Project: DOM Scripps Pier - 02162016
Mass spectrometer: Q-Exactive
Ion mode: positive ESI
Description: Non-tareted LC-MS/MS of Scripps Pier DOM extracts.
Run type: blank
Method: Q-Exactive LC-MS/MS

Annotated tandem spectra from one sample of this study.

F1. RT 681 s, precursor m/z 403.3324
105.0337, 0.11 [C7H5O+] / 147.0919, 0.14 [C9H11N2+] / 148.0759, 1.00 [C9H10NO+] / 165.1026, 0.35 [C9H13N2O+] / 281.2950, 0.25 [C18H37N2+ (loss of C7H6O2)] / 282.2788, 0.11 [C18H36NO+ (loss of C7H7NO)] / 403.3321, 0.12 [precursor]
Annotation: Likely formula C25H42N2O2 ([M+H]+, ion C25H43N2O2+). Estimated probability 0.99.

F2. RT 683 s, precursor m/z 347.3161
83.0859, 0.08 [C6H11+] / 89.0600, 1.00 / 102.0716, 0.07 / 151.0969, 0.30 [C6H15O4+ (loss of C14H28)] / 161.0421, 0.15 / 175.0581, 0.27 / 189.0735, 0.28 / 203.0899, 0.09 / 231.1205, 0.07
Annotation: Likely formula C20H42O4 ([M+H]+, ion C20H43O4+). Likely class: Organooxygen compounds. Estimated probability 0.97.
Structure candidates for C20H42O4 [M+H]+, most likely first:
  0.47 2-[2-(2-tetradecoxyethoxy)ethoxy]ethanol, CCCCCCCCCCCCCCOCCOCCOCCO
  0.53 none of these

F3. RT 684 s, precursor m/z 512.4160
85.1013, 0.18 [C6H13+] / 89.0599, 1.00 [C4H9O2+] / 133.0862, 0.45 [C6H13O3+] / 177.1127, 0.19 [C8H17O4+] / 256.2628, 0.08 [C16H34NO+] / 257.2480, 0.05 [C16H33O2+] / 283.2633, 0.07 / 327.2011, 0.07 [C14H31O8+ (loss of C12H27N)] / 427.6849, 0.05 / 495.3864, 0.13
Annotation: Composition C26H58NO8+; not identified further. Likely class: Organooxygen compounds. Estimated probability 0.99.

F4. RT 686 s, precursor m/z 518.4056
81.0702, 0.07 [C6H9+] / 83.0858, 0.20 [C6H11+] / 95.0855, 0.09 [C7H11+] / 97.1013, 0.26 [C7H13+] / 125.0964, 0.43 [C8H13O+] / 189.1123, 0.41 [C9H17O4+] / 227.1283, 1.00 [C12H19O4+] / 245.1386, 0.46 [C12H21O5+] / 313.2737, 0.71 [C19H37O3+] / 483.3682, 0.95 [C28H51O6+ (loss of H2O + NH3)]
Annotation: Composition C28H56NO7+; not identified further. Estimated probability 0.99.

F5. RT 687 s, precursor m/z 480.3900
85.1014, 0.10 [C6H13+] / 87.0444, 0.22 [C4H7O2+] / 89.0599, 1.00 / 121.0862, 0.30 [C5H13O3+] / 131.0704, 0.34 [C6H11O3+] / 133.0862, 0.92 / 177.1131, 0.12 / 207.1232, 0.34 [C9H19O5+] / 239.1494, 0.72 [C10H23O6+] / 435.3679, 0.09 [C24H51O6+ (loss of CH3NO)]
Annotation: Likely formula C25H50O7 ([M+NH4]+, ion C25H54NO7+). Estimated probability 0.92.

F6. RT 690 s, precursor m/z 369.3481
85.0763, 0.34 [C4H9N2+] / 85.1018, 0.02 / 86.0603, 1.00 [C4H8NO+] / 103.0868, 0.59 [C4H11N2O+] / 309.3267, 0.22 [C20H41N2+ (loss of C2H4O2)] / 310.3106, 0.18 [C20H40NO+ (loss of C2H5NO)] / 324.3231, 0.03 / 344.8094, 0.02 / 369.3458, 0.16 [precursor]
Annotation: Likely formula C22H44N2O2 ([M+H]+, ion C22H45N2O2+). Estimated probability 0.98.
Structure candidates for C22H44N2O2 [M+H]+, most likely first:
  0.17 CCCCCCCCCCCCCCCCCC(=O)NCCNC(C)=O (in silico)
  0.83 none of these

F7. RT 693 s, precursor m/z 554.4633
85.1015, 0.16 [C6H13+] / 89.0599, 1.00 / 97.1014, 0.05 [C7H13+] / 117.0916, 0.07 [C6H13O2+] / 133.0862, 0.52 / 177.1122, 0.22 / 299.2964, 0.04 / 327.2019, 0.11 [C14H31O8+] / 447.3445, 0.03 / 537.4371, 0.18 [C29H61O8+ (loss of NH3)]
Annotation: Likely formula C29H60O8 ([M+NH4]+, ion C29H64NO8+). Likely class: Organooxygen compounds. Estimated probability 0.98.
Structure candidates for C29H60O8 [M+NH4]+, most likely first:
  0.48 CCCCCCCCCCCCCCCOCCOCCOCCOCCOCCOCCOCCO
  0.52 none of these

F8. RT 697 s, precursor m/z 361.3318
85.1014, 0.26 [C6H13+] / 89.0599, 1.00 / 133.0861, 0.09 / 151.0966, 0.34 [C6H15O4+] / 189.0736, 0.09 / 221.1316, 0.09 / 249.1280, 0.07 / 281.1533, 0.07 / 301.9009, 0.06 / 346.0556, 0.25
Annotation: Likely formula C21H44O4 ([M+H]+, ion C21H45O4+). Estimated probability 0.97.
Structure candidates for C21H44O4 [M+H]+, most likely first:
  0.46 2-[2-(2-pentadecoxyethoxy)ethoxy]ethanol, CCCCCCCCCCCCCCCOCCOCCOCCO
  0.54 none of these

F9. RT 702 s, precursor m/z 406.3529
85.1014, 0.26 [C6H13+] / 89.0599, 0.54 / 133.0862, 0.07 / 151.0968, 1.00 [C6H15O4+] / 161.0814, 0.20 [C7H13O4+] / 179.0916, 0.56 [C7H15O5+] / 210.1811, 0.06 / 243.1811, 0.06
Annotation: Tentative composition C22H48NO5+. Estimated probability 0.80.
